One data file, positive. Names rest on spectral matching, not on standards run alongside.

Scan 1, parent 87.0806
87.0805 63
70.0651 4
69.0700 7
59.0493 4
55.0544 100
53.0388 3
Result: Ion C5H11O+, likely [M+H]+ of C5H10O; structure open. Estimated probability 1.00. Retention 1359 s.
Possible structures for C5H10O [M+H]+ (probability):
Pentanal, CCCCC=O: 0.06
2-Pentanone, CCCC(C)=O: 0.05
Isovaleraldehyde, CC(C)CC=O: 0.05
not listed: 0.84
Peak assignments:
87.0805 C5H11O+ (precursor)
69.0700 C5H9+
59.0493 C3H7O+
55.0544 C4H7+

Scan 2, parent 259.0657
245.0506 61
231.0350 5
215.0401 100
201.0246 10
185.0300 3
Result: Not annotated. Retention 1355 s.

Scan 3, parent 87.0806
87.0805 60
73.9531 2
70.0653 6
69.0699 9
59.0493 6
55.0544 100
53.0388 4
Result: Ion C5H11O+, likely [M+H]+ of C5H10O; structure open. Likely class: Organooxygen compounds. Estimated probability 1.00. Retention 1370 s.
Possible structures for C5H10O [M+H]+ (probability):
Pentanal, CCCCC=O: 0.06
2-Pentanone, CCCC(C)=O: 0.05
Isovaleraldehyde, CC(C)CC=O: 0.05
not listed: 0.84
Peak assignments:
87.0805 C5H11O+ (precursor)
69.0699 C5H9+
59.0493 C3H7O+
55.0544 C4H7+

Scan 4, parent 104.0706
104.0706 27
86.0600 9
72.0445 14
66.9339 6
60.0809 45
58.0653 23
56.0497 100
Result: Ion formula C4H10NO2+; adduct and structure open. Estimated probability 1.00. Retention 1374 s.
Peak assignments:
104.0706 C4H10NO2+ (precursor)
86.0600 C4H8NO+
72.0445 C3H6NO+
60.0809 C3H10N+
58.0653 C3H8N+
56.0497 C3H6N+

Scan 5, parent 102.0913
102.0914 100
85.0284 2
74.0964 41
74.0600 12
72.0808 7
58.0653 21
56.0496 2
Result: Ion formula C5H12NO+; adduct and structure open. Estimated probability 1.00. Retention 1381 s.
Peak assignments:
102.0914 C5H12NO+ (precursor)
74.0964 C4H12N+
74.0600 C3H8NO+
72.0808 C4H10N+
58.0653 C3H8N+
56.0496 C3H6N+

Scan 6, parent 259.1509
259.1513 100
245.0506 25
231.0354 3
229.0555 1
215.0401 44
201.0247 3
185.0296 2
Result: No confident match or formula. Retention 1362 s.

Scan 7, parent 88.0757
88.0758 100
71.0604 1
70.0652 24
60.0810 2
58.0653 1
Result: Ion C4H10NO+, likely [M+H]+ of C4H9NO; structure open. Estimated probability 0.98. Retention 1371 s.
Possible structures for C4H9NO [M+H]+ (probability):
Morpholine, C1COCCN1: 0.32
2-(1-Aziridinyl)ethanol, OCCN1CC1: 0.09
Dimethylacetamide, CC(=O)N(C)C: 0.04
not listed: 0.55
Peak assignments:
88.0758 C4H10NO+ (precursor)
70.0652 C4H8N+
60.0810 C3H10N+

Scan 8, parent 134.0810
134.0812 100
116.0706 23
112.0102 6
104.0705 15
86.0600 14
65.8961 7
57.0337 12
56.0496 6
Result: Not annotated. Retention 1374 s.

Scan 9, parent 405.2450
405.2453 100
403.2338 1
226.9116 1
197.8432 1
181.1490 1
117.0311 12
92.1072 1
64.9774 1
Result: No confident match or formula. Retention 1372 s.

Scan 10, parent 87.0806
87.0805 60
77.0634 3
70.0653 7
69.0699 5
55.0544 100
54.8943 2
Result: Ion C5H11O+, likely [M+H]+ of C5H10O; structure open. Likely class: Organooxygen compounds. Estimated probability 0.99. Retention 1382 s.
Possible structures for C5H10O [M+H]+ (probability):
Pentanal, CCCCC=O: 0.06
2-Pentanone, CCCC(C)=O: 0.05
Isovaleraldehyde, CC(C)CC=O: 0.05
not listed: 0.84
Peak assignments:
87.0805 C5H11O+ (precursor)
69.0699 C5H9+
55.0544 C4H7+

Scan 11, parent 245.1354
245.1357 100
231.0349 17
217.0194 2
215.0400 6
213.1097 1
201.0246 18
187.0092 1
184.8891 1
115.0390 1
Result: No confident match or formula. Retention 1374 s.

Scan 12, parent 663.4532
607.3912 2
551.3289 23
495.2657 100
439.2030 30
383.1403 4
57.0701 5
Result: C42H63O4P, seen as [M+H]+. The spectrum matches Tris(2,4-di-tert-butylphenyl)phosphate, CC(C)(C)c1ccc(OP(=O)(Oc2ccc(C(C)(C)C)cc2C(C)(C)C)Oc2ccc(C(C)(C)C)cc2C(C)(C)C)c(C(C)(C)C)c1 (MSI level 2). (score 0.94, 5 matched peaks). Retention 1393 s.
Peak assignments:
607.3912 C38H56O4P+
551.3289 C34H48O4P+
495.2657 C30H40O4P+
439.2030 C26H32O4P+
383.1403 C22H24O4P+

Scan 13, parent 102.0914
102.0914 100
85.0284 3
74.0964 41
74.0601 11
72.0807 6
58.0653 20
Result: Ion formula C5H12NO+; adduct and structure open. Estimated probability 0.94. Retention 1370 s.
Peak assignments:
102.0914 C5H12NO+ (precursor)
74.0964 C4H12N+
74.0601 C3H8NO+
72.0807 C4H10N+
58.0653 C3H8N+

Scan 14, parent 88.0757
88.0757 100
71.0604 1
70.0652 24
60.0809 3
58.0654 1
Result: Ion C4H10NO+, likely [M+H]+ of C4H9NO; structure open. Estimated probability 0.98. Retention 1361 s.
Possible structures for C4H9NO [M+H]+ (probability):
Morpholine, C1COCCN1: 0.32
2-(1-Aziridinyl)ethanol, OCCN1CC1: 0.09
Dimethylacetamide, CC(=O)N(C)C: 0.04
not listed: 0.55
Peak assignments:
88.0757 C4H10NO+ (precursor)
70.0652 C4H8N+
60.0809 C3H10N+

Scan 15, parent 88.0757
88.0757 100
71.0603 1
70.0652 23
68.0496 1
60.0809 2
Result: Ion C4H10NO+, likely [M+H]+ of C4H9NO; structure open. Estimated probability 0.97. Retention 1393 s.
Possible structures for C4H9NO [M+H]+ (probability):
Morpholine, C1COCCN1: 0.33
2-(1-Aziridinyl)ethanol, OCCN1CC1: 0.06
not listed: 0.61
Peak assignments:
88.0757 C4H10NO+ (precursor)
70.0652 C4H8N+
60.0809 C3H10N+

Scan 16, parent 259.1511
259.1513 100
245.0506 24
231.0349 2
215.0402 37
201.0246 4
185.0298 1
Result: No confident match or formula. Retention 1387 s.

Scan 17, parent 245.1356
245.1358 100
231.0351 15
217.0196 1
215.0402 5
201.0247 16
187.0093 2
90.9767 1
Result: Unknown. Retention 1385 s.

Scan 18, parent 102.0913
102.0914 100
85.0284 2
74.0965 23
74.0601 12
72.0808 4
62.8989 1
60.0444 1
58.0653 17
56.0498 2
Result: Ion formula C5H12NO+; adduct and structure open. Estimated probability 1.00. Retention 1394 s.
Peak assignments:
102.0914 C5H12NO+ (precursor)
74.0965 C4H12N+
74.0601 C3H8NO+
72.0808 C4H10N+
60.0444 C2H6NO+
58.0653 C3H8N+
56.0498 C3H6N+

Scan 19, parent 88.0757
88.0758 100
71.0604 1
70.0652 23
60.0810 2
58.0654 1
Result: Ion C4H10NO+, likely [M+H]+ of C4H9NO; structure open. Estimated probability 0.98. Retention 1382 s.
Possible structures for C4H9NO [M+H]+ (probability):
Morpholine, C1COCCN1: 0.32
2-(1-Aziridinyl)ethanol, OCCN1CC1: 0.09
Dimethylacetamide, CC(=O)N(C)C: 0.04
not listed: 0.55
Peak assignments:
88.0758 C4H10NO+ (precursor)
70.0652 C4H8N+
60.0810 C3H10N+

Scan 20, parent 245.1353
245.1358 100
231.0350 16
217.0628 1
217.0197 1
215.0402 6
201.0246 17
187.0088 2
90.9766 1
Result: Unknown. Retention 1396 s.

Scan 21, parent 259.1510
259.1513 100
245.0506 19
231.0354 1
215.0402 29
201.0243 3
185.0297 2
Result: Unassigned. Retention 1374 s.

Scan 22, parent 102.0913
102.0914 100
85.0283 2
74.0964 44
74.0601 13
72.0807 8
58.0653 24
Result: Ion formula C5H12NO+; adduct and structure open. Estimated probability 0.94. Retention 1359 s.
Peak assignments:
102.0914 C5H12NO+ (precursor)
74.0964 C4H12N+
74.0601 C3H8NO+
72.0807 C4H10N+
58.0653 C3H8N+

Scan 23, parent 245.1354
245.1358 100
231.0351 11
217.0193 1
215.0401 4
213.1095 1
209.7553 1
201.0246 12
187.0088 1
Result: Unassigned. Retention 1364 s.

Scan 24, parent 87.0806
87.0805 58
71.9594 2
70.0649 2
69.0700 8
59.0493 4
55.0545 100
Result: Ion C5H11O+, likely [M+H]+ of C5H10O; structure open. Likely class: Organooxygen compounds. Estimated probability 1.00. Retention 1392 s.
Possible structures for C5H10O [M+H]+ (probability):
Pentanal, CCCCC=O: 0.06
2-Pentanone, CCCC(C)=O: 0.05
Isovaleraldehyde, CC(C)CC=O: 0.05
not listed: 0.84
Peak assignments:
87.0805 C5H11O+ (precursor)
69.0700 C5H9+
59.0493 C3H7O+
55.0545 C4H7+

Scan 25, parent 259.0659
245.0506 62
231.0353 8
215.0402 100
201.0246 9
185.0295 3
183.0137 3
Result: Not annotated. Retention 1389 s.

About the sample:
MS platform: Q Exactive HF
Preparation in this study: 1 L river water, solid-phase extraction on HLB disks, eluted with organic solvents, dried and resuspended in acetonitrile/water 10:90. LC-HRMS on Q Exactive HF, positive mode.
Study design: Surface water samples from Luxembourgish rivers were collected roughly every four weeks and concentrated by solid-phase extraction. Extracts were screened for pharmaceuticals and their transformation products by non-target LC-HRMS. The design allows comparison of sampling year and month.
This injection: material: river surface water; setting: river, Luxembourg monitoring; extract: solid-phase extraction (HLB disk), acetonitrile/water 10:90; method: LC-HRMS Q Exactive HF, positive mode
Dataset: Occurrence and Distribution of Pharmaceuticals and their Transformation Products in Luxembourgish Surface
